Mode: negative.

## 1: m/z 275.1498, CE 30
59.0139; 0.738 = C2H3O2-
107.0061; 0.349
143.0708; 0.559 = C7H11O3- (C6H12O3 lost)
187.2292; 0.402
275.1510; 1.000 = C13H23O6- precursor
Assignment: Composition C13H23O6-; not identified further. Estimated probability 0.92. Elutes at 224 s.

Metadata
Species: Caenorhabditis elegans
Instrument: Thermo Orbitrap ID-X Tribrid
This injection: method: negative mode lipidomics, C18; material: whole worms (day 1 adults); time: day 1 adult; medium: NGM plates with OP50, 51 mM NaCl; genotype: wild type; sample source: C.Elegans tissue
Data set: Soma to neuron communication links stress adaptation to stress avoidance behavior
